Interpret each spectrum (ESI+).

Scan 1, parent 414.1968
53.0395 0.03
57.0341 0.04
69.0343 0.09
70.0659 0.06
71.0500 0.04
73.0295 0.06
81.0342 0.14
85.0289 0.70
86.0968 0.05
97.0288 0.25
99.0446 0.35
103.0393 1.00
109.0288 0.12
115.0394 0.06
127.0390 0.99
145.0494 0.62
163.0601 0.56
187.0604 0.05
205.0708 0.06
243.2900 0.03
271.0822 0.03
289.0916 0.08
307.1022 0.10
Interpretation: Likely formula C16H28O11 ([M+NH4]+, ion C16H32NO11+). Collision energy 27.5.

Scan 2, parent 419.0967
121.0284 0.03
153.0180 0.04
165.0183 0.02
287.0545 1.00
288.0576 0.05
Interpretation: Putatively Kaempferol-3-O-arabinoside (C20H18O10, [M+H]+): O=c1c(OC2OCC(O)C(O)C2O)c(-c2ccc(O)cc2)oc2cc(O)cc(O)c12 Could also be Juglanin (O=c1c(OC2OC(CO)C(O)C2O)c(-c2ccc(O)cc2)oc2cc(O)cc(O)c12). Class: Phenylpropanoids and polyketides / Flavonoids. Collision energy 27.5.

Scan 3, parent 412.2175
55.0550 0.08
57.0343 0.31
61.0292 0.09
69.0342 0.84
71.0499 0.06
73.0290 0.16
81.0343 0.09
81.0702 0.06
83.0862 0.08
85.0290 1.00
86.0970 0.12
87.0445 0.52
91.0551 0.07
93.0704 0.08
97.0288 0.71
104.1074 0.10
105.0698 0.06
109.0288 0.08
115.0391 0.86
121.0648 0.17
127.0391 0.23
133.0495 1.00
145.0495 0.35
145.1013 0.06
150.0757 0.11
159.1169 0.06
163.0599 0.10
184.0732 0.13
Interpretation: Ion formula C17H34NO10+; adduct and structure open. Class: Fatty Acyls. Collision energy 27.5.

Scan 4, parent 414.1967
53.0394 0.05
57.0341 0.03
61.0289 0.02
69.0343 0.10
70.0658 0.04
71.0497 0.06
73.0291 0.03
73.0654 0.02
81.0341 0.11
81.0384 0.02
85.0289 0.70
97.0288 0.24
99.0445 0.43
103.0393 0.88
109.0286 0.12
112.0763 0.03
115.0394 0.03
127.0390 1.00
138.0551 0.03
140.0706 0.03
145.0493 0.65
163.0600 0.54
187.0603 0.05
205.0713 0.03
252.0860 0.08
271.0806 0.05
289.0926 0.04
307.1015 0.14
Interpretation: Likely formula C16H28O11 ([M+NH4]+, ion C16H32NO11+). Collision energy 27.5.

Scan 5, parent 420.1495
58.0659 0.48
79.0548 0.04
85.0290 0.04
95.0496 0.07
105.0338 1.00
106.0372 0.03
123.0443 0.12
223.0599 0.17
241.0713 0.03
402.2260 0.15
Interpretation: Ion formula C17H26NO11+; adduct and structure open. Collision energy 27.5.

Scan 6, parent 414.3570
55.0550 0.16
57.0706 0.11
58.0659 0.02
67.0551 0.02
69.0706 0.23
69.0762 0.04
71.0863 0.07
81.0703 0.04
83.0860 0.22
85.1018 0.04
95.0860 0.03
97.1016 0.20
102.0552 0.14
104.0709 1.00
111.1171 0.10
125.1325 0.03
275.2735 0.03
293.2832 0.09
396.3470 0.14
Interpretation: Ion formula C24H48NO4+; adduct and structure open. Class: Carboxylic acids and derivatives. Collision energy 27.5.

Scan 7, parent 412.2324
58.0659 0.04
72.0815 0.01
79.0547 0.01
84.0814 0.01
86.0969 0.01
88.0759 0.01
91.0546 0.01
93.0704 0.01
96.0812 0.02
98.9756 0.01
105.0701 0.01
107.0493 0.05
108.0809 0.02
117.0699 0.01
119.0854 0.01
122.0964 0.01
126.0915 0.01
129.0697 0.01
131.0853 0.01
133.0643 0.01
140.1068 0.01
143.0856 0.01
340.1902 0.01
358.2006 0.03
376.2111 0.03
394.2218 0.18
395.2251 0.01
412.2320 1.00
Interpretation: Likely formula C21H33NO7 ([M+H]+, ion C21H34NO7+). Class: Prenol lipids. Collision energy 27.5.

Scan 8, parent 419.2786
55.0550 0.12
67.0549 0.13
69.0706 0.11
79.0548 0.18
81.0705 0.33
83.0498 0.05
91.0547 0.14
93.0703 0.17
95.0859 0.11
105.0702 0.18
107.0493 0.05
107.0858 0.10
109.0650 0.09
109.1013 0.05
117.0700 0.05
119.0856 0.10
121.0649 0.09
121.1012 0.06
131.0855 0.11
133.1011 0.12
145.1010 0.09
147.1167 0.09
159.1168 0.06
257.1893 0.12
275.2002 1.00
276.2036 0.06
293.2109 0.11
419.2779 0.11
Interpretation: Ion formula C25H39O5+; adduct and structure open. Collision energy 27.5.

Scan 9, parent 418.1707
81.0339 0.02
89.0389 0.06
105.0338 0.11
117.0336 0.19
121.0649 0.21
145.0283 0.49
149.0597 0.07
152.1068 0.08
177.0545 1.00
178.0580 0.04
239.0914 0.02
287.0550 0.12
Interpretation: Likely formula C18H24O10 ([M+NH4]+, ion C18H28NO10+). Collision energy 27.5.

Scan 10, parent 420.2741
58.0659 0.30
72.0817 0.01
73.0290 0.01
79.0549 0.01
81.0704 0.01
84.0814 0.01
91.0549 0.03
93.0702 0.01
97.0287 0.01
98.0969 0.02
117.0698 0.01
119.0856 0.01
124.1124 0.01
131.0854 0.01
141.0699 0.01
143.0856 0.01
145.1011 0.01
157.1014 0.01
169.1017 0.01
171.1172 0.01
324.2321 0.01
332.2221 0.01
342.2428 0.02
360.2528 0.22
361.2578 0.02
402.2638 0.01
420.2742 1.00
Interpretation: Likely formula C24H37NO5 ([M+H]+, ion C24H38NO5+). Collision energy 27.5.
Possible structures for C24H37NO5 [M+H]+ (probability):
CCN1CC2(C)CCC(OC(C)=O)C34C5CC6C(OC)CC(O)(C(CC23)C14)C5C6O, p=0.10
CCN1CC2(C)CCC(O)C34C5CC6C(OC)CC(OC(C)=O)(C(CC23)C14)C5C6O (in silico), p=0.04
not listed, p=0.86

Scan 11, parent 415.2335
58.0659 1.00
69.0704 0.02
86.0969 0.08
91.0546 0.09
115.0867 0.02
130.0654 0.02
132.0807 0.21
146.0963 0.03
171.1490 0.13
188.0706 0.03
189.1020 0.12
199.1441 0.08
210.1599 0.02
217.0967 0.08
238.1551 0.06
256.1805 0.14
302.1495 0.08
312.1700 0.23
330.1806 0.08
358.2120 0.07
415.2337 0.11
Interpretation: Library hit: Tentoxin; C22H30N4O4; [M+H]+; CC(C)CC1NC(=O)C(C)N(C)C(=O)CNC(=O)C(=Cc2ccccc2)N(C)C1=O. Stereochemistry is not determined. (Carboxylic acids and derivatives). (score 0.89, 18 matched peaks). Collision energy 27.5.

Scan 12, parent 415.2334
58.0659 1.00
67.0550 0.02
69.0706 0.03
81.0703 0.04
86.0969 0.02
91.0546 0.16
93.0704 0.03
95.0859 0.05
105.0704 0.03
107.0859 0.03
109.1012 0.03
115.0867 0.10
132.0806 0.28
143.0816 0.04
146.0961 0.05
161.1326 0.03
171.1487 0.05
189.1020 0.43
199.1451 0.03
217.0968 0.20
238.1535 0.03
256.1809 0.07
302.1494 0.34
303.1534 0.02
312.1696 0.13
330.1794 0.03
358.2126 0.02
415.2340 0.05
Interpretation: Tentative: Tentoxin (C22H30N4O4, [M+H]+), CC(C)CC1NC(=O)C(C)N(C)C(=O)CNC(=O)C(=Cc2ccccc2)N(C)C1=O, or a close isomer. Compound class: Organic acids and derivatives > Carboxylic acids and derivatives. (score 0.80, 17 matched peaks). Collision energy 27.5.

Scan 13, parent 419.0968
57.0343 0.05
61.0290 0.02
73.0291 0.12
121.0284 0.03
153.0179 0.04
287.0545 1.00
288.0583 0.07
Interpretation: Kaempferol-3-O-arabinoside, C20H18O10, [M+H]+, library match (level 2). SMILES O=c1c(OC2OCC(O)C(O)C2O)c(-c2ccc(O)cc2)oc2cc(O)cc(O)c12 Ambiguous: Juglanin (O=c1c(OC2OC(CO)C(O)C2O)c(-c2ccc(O)cc2)oc2cc(O)cc(O)c12) fits too. Class: Phenylpropanoids and polyketides > Flavonoids. Collision energy 27.5.

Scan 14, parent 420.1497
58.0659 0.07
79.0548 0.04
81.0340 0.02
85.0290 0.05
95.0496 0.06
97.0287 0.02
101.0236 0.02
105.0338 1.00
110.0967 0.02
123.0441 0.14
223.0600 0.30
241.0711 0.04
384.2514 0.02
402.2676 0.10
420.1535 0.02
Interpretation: Ion formula C17H26NO11+; adduct and structure open. Collision energy 27.5.

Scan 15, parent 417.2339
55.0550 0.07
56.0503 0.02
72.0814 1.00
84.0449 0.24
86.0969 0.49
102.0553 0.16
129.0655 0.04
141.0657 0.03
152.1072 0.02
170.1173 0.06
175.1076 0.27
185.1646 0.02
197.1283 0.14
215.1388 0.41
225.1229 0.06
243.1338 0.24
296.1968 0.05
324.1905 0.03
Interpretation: Likely formula C18H32N4O7 ([M+H]+, ion C18H33N4O7+). Class: Polypeptides. Collision energy 27.5.

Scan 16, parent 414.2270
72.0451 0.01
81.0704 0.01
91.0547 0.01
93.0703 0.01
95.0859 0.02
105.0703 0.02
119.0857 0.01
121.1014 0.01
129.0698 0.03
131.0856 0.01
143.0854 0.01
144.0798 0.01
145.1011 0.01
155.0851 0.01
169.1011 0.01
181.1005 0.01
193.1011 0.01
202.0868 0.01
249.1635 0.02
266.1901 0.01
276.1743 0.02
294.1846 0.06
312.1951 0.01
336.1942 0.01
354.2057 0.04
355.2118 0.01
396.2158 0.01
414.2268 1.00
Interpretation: Likely formula C24H31NO5 ([M+H]+, ion C24H32NO5+). Class: Prenol lipids. Collision energy 27.5.

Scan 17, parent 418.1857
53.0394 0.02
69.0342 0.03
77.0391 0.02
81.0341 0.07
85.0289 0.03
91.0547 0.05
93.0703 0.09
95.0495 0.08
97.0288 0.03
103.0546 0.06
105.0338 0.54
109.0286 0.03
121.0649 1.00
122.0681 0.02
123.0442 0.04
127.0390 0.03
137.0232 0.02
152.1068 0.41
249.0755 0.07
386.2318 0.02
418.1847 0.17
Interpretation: Likely formula C22H27NO7 ([M+H]+, ion C22H28NO7+). Collision energy 27.5.
Possible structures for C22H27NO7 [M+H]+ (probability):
CNCCc1ccc(OC2OC(COC(=O)c3ccccc3)C(O)C(O)C2O)cc1 (in silico), p=0.20
not listed, p=0.80

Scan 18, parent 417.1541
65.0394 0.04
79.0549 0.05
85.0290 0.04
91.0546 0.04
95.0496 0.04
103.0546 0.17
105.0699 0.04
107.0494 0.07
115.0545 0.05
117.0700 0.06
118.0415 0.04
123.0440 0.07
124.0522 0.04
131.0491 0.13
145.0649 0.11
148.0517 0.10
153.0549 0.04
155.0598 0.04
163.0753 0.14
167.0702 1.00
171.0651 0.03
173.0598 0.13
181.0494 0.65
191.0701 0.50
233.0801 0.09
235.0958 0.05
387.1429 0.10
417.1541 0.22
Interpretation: Ion formula C22H25O8+; adduct and structure open. Class: Furanoid lignans. Collision energy 27.5.

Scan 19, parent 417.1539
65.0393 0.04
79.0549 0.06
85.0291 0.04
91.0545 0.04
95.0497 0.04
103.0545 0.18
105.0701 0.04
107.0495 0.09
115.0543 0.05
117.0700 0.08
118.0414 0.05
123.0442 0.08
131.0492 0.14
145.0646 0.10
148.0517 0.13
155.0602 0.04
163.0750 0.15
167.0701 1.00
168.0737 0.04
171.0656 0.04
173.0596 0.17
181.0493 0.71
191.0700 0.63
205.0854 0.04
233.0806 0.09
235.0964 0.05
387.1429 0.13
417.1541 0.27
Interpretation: Ion formula C22H25O8+; adduct and structure open. Class: Furanoid lignans. Collision energy 27.5.

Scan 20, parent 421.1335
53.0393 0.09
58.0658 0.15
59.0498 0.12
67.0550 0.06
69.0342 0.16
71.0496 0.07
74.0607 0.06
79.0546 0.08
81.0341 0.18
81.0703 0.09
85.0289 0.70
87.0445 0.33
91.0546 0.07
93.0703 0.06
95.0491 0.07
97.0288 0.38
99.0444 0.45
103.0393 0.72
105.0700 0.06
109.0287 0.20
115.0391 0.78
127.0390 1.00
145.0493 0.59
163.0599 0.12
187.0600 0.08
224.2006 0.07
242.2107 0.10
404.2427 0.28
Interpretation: Ion formula C17H25O12+; adduct and structure open. Collision energy 27.5.

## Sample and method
Study organism: Aconitum carmichaelii
MS platform: Q Exactive
Study: Reference metabolome of Aconitum carmichaelii, several tissues, redundant spectra removed
